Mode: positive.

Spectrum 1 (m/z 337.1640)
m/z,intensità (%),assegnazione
229.1219,100,C15H17O2+
161.0957,38,C11H13O+
211.1113,38,C15H15O+
247.1324,38,C15H19O3+
301.1428,34,C18H21O4+
179.1063,32,C11H15O2+
319.1539,28,C18H23O5+
119.0853,23,C9H11+
337.1618,20,precursor
283.1323,20,C18H19O3+
177.1270,18,C12H17O+
133.1009,17,
241.1219,14,C16H17O2+
199.1114,14,C14H15O+
255.1375,13,C17H19O2+
175.1113,13,C12H15O+
87.0439,13,C4H7O2+
157.1009,12,C12H13+
145.1009,10,C11H13+
273.1480,10,C17H21O3+
99.0439,10,C5H7O2+
187.1114,9,C13H15O+
230.1251,9,
183.1164,8,C14H15+
159.0801,8,C11H11O+
159.1165,8,C12H15+
201.1271,8,C14H17O+
203.1063,8,C13H15O2+
Annotation: Ion C18H25O6+, likely [M+H]+ of C18H24O6; structure open. (p = 0.85). tR 3.9 min.
Chance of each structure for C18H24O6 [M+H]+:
  Dihydrotetrodecamycin, CC1OC(=O)C2=C1OC1C(O)C3(O)CCCCC3C(C)(C2=O)C1C 25%
  none of these 75%

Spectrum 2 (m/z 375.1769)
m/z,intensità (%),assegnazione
315.1561,100,C17H24NaO4+
375.1774,64,precursor
111.0439,59,C6H7O2+
293.1742,55,C17H25O4+
358.1646,29,
210.0393,18,
58.0653,12,
316.1589,11,
357.1302,10,
86.0599,9,
133.1010,8,
170.0445,7,
294.1774,6,
166.0496,6,
316.1176,5,
107.0854,5,C8H11+
145.1010,5,C11H13+
142.0497,4,
Annotation: Ion C19H28NaO6+, likely [M+Na]+ of C19H28O6; structure open. (p = 0.94). tR 3.9 min.

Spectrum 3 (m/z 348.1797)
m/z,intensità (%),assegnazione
348.1794,100,precursor
330.1693,72,C19H24NO4+
182.0444,49,C8H8NO4+
133.1010,14,
107.0854,9,C8H11+
331.1731,8,
154.0496,7,C7H8NO3+
236.0913,6,C12H14NO4+
140.0340,6,C6H6NO3+
112.0390,6,C5H6NO2+
302.1742,5,C18H24NO3+
266.1015,5,C13H16NO5+
312.1590,5,C19H22NO3+
79.0541,4,C6H7+
210.0757,4,C10H12NO4+
72.0443,4,C3H6NO+
198.0760,3,C9H12NO4+
105.0698,3,C8H9+
114.0546,3,C5H8NO2+
Annotation: Ion formula C19H26NO5+; adduct and structure open. (p = 1.00). tR 3.8 min.

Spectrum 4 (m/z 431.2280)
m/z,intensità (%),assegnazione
58.0653,100,C3H8N+
328.1648,60,C18H22N3O3+
431.2278,27,precursor
171.1488,23,C9H19N2O+
272.1753,19,C16H22N3O+
233.0916,19,C12H13N2O3+
346.1752,15,C18H24N3O4+
199.1438,14,C10H19N2O2+
148.0754,13,C9H10NO+
205.0968,13,C11H13N2O2+
374.2065,11,C20H28N3O4+
318.1444,11,C16H20N3O4+
238.1545,9,C12H20N3O2+
329.1682,8,
300.1699,7,C17H22N3O2+
86.0963,6,C5H12N+
115.0864,5,C5H11N2O+
107.0489,5,
204.0652,4,C11H10NO3+
343.1639,4,C19H23N2O4+
162.0911,4,C10H12NO+
Annotation: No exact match. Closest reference: Tentoxin, CC(C)CC1NC(=O)C(C)N(C)C(=O)CNC(=O)C(=Cc2ccccc2)N(C)C1=O ([M+H]+ 415.2340), shifted by +15.9949 (+O). 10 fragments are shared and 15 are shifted. So [M+H]+ of C22H30N4O5. Most simply an extra oxygen (hydroxylated or oxidized form), position undetermined. The link is tentative. tR 3.8 min.

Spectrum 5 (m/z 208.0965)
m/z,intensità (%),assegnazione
108.0441,100,C6H6NO+
101.0595,67,C5H9O2+
180.1015,62,C10H14NO2+
120.0805,40,C8H10N+
208.0963,38,precursor
122.0598,35,C7H8NO+
55.0544,29,C4H7+
162.0909,24,C10H12NO+
150.0910,22,C9H12NO+
80.0493,18,C5H6N+
148.0753,18,C9H10NO+
83.0489,18,C5H7O+
134.0961,6,C9H12N+
94.0649,6,C6H8N+
84.9595,5,
59.0493,5,C3H7O+
Annotation: Ion formula C11H14NO3+; adduct and structure open. (p = 0.99). tR 3.7 min.
Chance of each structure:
  5-[2-formyl-5-(hydroxymethyl)pyrrol-1-yl]pentanoic acid, O=Cc1ccc(CO)n1CCCCC(=O)O as [M+H-H2O]+ (in silico) 6%
  CC(C)C1C(=O)OCc2ccc(C=O)n21 as [M+H]+ 6%
  CC(CC(=O)O)Cn1c(C=O)ccc1CO as [M+H-H2O]+ (in silico) 3%
  none of these 85%

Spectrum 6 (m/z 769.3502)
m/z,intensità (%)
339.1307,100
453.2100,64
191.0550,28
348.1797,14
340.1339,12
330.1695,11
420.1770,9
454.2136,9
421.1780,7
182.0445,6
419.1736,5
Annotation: Unknown. tR 3.9 min.

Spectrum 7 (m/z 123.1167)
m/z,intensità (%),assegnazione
81.0698,100,C6H9+
123.1166,80,precursor
95.0854,18,C7H11+
67.0543,12,C5H7+
57.0701,8,C4H9+
79.0541,5,C6H7+
95.0490,4,
Annotation: Ion formula C9H15+; adduct and structure open. (p = 1.00). tR 3.9 min.

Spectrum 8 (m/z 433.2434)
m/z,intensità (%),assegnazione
150.0910,100,C9H12NO+
143.0813,57,C6H11N2O2+
160.0753,30,C10H10NO+
320.1596,24,C16H22N3O4+
58.0653,22,C3H8N+
115.0864,18,C5H11N2O+
238.1544,15,C12H20N3O2+
235.1073,13,C12H15N2O3+
433.2424,11,precursor
217.0967,10,C12H13N2O2+
256.1648,6,C12H22N3O3+
151.0945,5,
345.1798,5,C19H25N2O4+
Annotation: Ion C22H33N4O5+, likely [M+H]+ of C22H32N4O5; structure open. Likely class: Carboxylic acids and derivatives. (p = 0.98). tR 3.7 min.
Chance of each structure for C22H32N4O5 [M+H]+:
  CC(C)CC1NC(=O)C(C)N(C)C(=O)CNC(=O)C(C(O)c2ccccc2)N(C)C1=O 6%
  CC(C)CC1NC(=O)C(C)N(C)C(=O)CNC(=O)C(Cc2ccc(O)cc2)N(C)C1=O (in silico) 4%
  none of these 90%

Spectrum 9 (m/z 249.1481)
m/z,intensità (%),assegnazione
231.1373,100,C15H19O2+
249.1484,63,precursor
201.1270,62,C14H17O+
145.0645,56,C10H9O+
213.1269,50,C15H17O+
219.1374,25,C14H19O2+
203.1426,23,C14H19O+
185.1321,22,C14H17+
145.1009,19,C11H13+
111.0438,16,C6H7O2+
121.0281,16,C7H5O2+
81.0697,16,C6H9+
189.1271,15,C13H17O+
119.0853,14,C9H11+
95.0853,14,C7H11+
105.0697,14,C8H9+
121.1009,14,
113.0231,13,C5H5O3+
147.1165,13,
131.0853,12,C10H11+
85.0646,12,C5H9O+
133.1009,11,
85.0282,11,C4H5O2+
93.0697,11,C7H9+
107.0853,10,C8H11+
109.1010,10,C8H13+
157.1008,10,C12H13+
191.1064,9,C12H15O2+
Annotation: Ion C15H21O3+, likely [M+H]+ of C15H20O3; structure open. (p = 0.93). tR 3.7 min.

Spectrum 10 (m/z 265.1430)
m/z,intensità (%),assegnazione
199.1114,100,C14H15O+
99.0439,71,C5H7O2+
217.1220,57,C14H17O2+
265.1429,55,precursor
229.1219,50,C15H17O2+
247.1325,47,C15H19O3+
85.0647,42,C5H9O+
201.1271,20,C14H17O+
159.0802,17,C11H11O+
67.0542,17,C5H7+
219.1373,15,C14H19O2+
247.1687,13,
191.0699,12,C11H11O3+
211.1113,12,C15H15O+
159.1165,11,C12H15+
187.1113,11,C13H15O+
145.1010,10,C11H13+
183.1165,10,C14H15+
173.0957,10,C12H13O+
119.0853,10,C9H11+
200.1149,10,
147.1167,9,
95.0854,9,C7H11+
137.0959,9,C9H13O+
168.0778,9,
109.1011,9,C8H13+
107.0854,9,C8H11+
81.0697,9,C6H9+
Annotation: Ion C15H21O4+, likely [M+H]+ of C15H20O4; structure open. (p = 1.00). tR 3.8 min.
Chance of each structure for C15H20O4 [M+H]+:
  Illudin S, CC1=C2C(=CC(C)(CO)C2O)C(=O)C(C)(O)C12CC2 46%
  Cc1cc2c(c(C)c1CCO)C(=O)C(C)(CO)C2O 13%
  none of these 41%

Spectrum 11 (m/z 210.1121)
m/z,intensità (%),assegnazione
164.1067,100,C10H14NO+
150.0911,17,C9H12NO+
182.1173,15,C10H16NO2+
165.1102,6,
Annotation: Ion formula C11H16NO3+; adduct and structure open. (p = 1.00). tR 3.8 min.

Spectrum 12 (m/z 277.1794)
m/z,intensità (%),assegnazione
147.1165,100,
277.1790,52,precursor
129.0543,49,C6H9O3+
105.0697,26,C8H9+
111.0438,23,C6H7O2+
95.0489,12,C6H7O+
145.1009,11,C11H13+
165.0907,10,C10H13O2+
85.0646,8,C5H9O+
91.0540,7,C7H7+
119.0853,7,C9H11+
175.1114,6,C12H15O+
81.0697,6,C6H9+
165.1270,5,C11H17O+
148.1198,5,
67.0542,5,C5H7+
215.1270,4,
107.0853,4,C8H11+
Annotation: Ion formula C17H25O3+; adduct and structure open. (p = 0.99). tR 3.8 min.

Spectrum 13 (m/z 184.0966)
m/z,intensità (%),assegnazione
184.0965,100,precursor
139.0751,40,C8H11O2+
125.0595,31,C7H9O2+
167.0700,24,C9H11O3+
166.0858,10,C9H12NO2+
121.1010,7,
81.0698,6,C6H9+
167.1062,6,
157.0857,6,C8H13O3+
72.0807,6,C4H10N+
97.0647,3,C6H9O+
121.0646,3,C8H9O+
100.0755,3,C5H10NO+
142.0861,3,C7H12NO2+
93.0698,3,C7H9+
142.0496,3,C6H8NO3+
111.0802,2,C7H11O+
124.0755,2,C7H10NO+
123.1166,2,
139.1111,2,
149.0958,2,
140.0786,2,
67.0542,2,C5H7+
79.0541,2,C6H7+
Annotation: Ion C9H14NO3+, likely [M+H]+ of C9H13NO3; structure open. (p = 0.91). tR 3.8 min.
Chance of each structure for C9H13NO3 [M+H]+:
  3-Aipta, CC(=O)C1=C(O)C(C(C)C)NC1=O 15%
  none of these 85%

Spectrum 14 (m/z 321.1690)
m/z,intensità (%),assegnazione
321.1687,100,precursor
163.1114,92,C11H15O+
303.1583,88,C18H23O4+
285.1479,76,C18H21O3+
181.1219,65,C11H17O2+
267.1375,55,C18H19O2+
123.0438,50,C7H7O2+
121.1009,36,
257.1531,35,C17H21O2+
161.0957,32,C11H13O+
145.1009,31,C11H13+
141.0543,26,C7H9O3+
95.0490,26,C6H7O+
175.1115,25,C12H15O+
239.1425,25,C17H19O+
179.1063,22,C11H15O2+
225.1269,20,C16H17O+
243.1375,18,C16H19O2+
249.1269,17,C18H17O+
231.0647,16,
119.0853,13,C9H11+
133.1009,12,
221.1332,11,
304.1617,9,
99.0439,8,C5H7O2+
193.1219,8,C12H17O2+
197.1322,8,C15H17+
286.1513,7,
Annotation: Ion formula C18H25O5+; adduct and structure open. (p = 1.00). tR 3.8 min.

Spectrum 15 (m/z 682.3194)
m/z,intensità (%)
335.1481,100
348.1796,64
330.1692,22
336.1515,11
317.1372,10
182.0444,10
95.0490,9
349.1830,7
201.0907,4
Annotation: Not annotated. tR 3.8 min.

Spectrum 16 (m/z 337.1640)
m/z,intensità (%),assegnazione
301.1429,100,C18H21O4+
161.0958,98,C11H13O+
179.1063,88,C11H15O2+
211.1114,68,C15H15O+
283.1324,68,C18H19O3+
177.1271,56,C12H17O+
255.1375,56,C17H19O2+
119.0853,55,C9H11+
319.1532,55,C18H23O5+
229.1219,50,C15H17O2+
241.1218,49,C16H17O2+
133.1010,45,
87.0439,45,C4H7O2+
99.0439,35,C5H7O2+
273.1480,32,C17H21O3+
337.1626,32,precursor
265.1219,26,C18H17O2+
237.1272,25,C17H17O+
145.1009,25,C11H13+
213.1269,24,C15H17O+
173.0957,24,C12H13O+
175.1115,24,C12H15O+
115.0387,22,C5H7O3+
259.1324,22,C16H19O3+
247.1326,19,C15H19O3+
199.1114,18,C14H15O+
203.1062,18,C13H15O2+
159.1165,17,C12H15+
Annotation: Ion C18H25O6+, likely [M+H]+ of C18H24O6; structure open. (p = 0.84). tR 3.7 min.
Chance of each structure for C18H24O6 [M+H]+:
  Dihydrotetrodecamycin, CC1OC(=O)C2=C1OC1C(O)C3(O)CCCCC3C(C)(C2=O)C1C 25%
  none of these 75%

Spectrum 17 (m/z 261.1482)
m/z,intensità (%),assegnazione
261.1480,100,precursor
243.1375,29,C16H19O2+
113.0231,23,C5H5O3+
165.0907,12,C10H13O2+
201.0906,10,C13H13O2+
147.1165,10,
149.0594,5,C9H9O2+
173.1321,4,C13H17+
97.0283,4,C5H5O2+
175.1115,4,C12H15O+
149.1322,4,C11H17+
123.0438,4,C7H7O2+
217.1218,4,C14H17O2+
189.1271,4,C13H17O+
105.0697,3,C8H9+
161.0593,3,C10H9O2+
95.0490,3,C6H7O+
133.1009,3,
145.1010,3,C11H13+
71.0127,2,C3H3O2+
244.1410,2,
215.1425,2,C15H19O+
161.1322,2,C12H17+
175.0751,2,C11H11O2+
81.0698,2,C6H9+
159.1167,2,C12H15+
137.0594,2,C8H9O2+
68.9970,2,C3HO2+
Annotation: Ion formula C16H21O3+; adduct and structure open. (p = 1.00). tR 3.8 min.

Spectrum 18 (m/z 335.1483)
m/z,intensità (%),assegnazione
335.1478,100,precursor
317.1373,27,C18H21O5+
299.1269,16,C18H19O4+
81.0697,8,C6H9+
205.0490,5,C11H9O4+
179.0334,4,C9H7O4+
262.0828,4,C14H14O5+•
191.0698,4,C11H11O3+
197.0440,4,C9H9O5+
133.1009,4,
161.0957,3,C11H13O+
281.1174,3,C18H17O3+
163.0386,3,C9H7O3+
244.0723,3,C14H12O4+•
318.1404,3,
153.0178,3,C7H5O4+
171.0284,2,C7H7O5+
137.0231,2,C7H5O3+
271.1320,2,C17H19O3+
189.0542,2,C11H9O3+
245.0800,2,C14H13O4+
223.0595,2,C11H11O5+
219.0645,2,C12H11O4+
300.1306,2,
218.0567,2,
255.1372,2,C17H19O2+
193.0493,1,C10H9O4+
253.1218,1,C17H17O2+
Annotation: Tentative composition C18H23O6+. (p = 0.77). tR 3.9 min.

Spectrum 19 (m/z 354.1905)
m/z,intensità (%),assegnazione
163.1114,100,C11H15O+
229.1218,75,C15H17O2+
147.1165,31,
161.0957,28,C11H13O+
317.1378,17,
175.1112,16,C12H15O+
85.0282,16,C4H5O2+
179.1063,16,C11H15O2+
319.1533,16,C18H23O5+
105.0697,15,C8H9+
119.0853,15,C9H11+
175.0751,14,C11H11O2+
125.0595,14,C7H9O2+
133.1009,13,
201.1270,13,C14H17O+
177.1271,13,C12H17O+
205.0854,13,C12H13O3+
211.1113,13,C15H15O+
183.1164,13,C14H15+
143.0701,12,C7H11O3+
159.0801,12,C11H11O+
145.1009,11,C11H13+
271.1324,10,C17H19O3+
191.0699,10,C11H11O3+
335.1478,10,
289.1428,9,C17H21O4+
187.0752,9,C12H11O2+
55.0181,9,C3H3O+
Annotation: Ion formula C18H28NO6+; adduct and structure open. (p = 0.91). tR 3.7 min.

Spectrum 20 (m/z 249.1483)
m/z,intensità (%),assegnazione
249.1476,100,precursor
231.1376,91,C15H19O2+
217.0968,90,
203.1428,66,C14H19O+
213.1271,37,C15H17O+
201.1271,33,C14H17O+
145.0646,32,C10H9O+
97.1023,31,
185.1322,31,C14H17+
161.0594,27,C10H9O2+
95.0502,27,
105.0710,26,
119.0854,25,C9H11+
147.0802,24,C10H11O+
161.0957,23,C11H13O+
145.1010,22,C11H13+
105.0346,21,
143.0854,21,C11H11+
79.0554,20,
95.0866,19,
81.0710,19,
109.1010,18,C8H13+
189.1272,18,C13H17O+
133.1010,18,
123.0439,18,C7H7O2+
107.0854,17,C8H11+
147.1165,16,
93.0710,15,
Annotation: Ion C15H21O3+, likely [M+H]+ of C15H20O3; structure open. (p = 0.91). tR 3.9 min.

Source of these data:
Organism: Alternaria
Mass spectrometer: Q Exactive
Time: 3 weeks
Material: fungal culture extract
Extract: ethyl acetate
Method: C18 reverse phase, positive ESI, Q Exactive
Project: Chemical and Genetic Fungal Diversity
Repository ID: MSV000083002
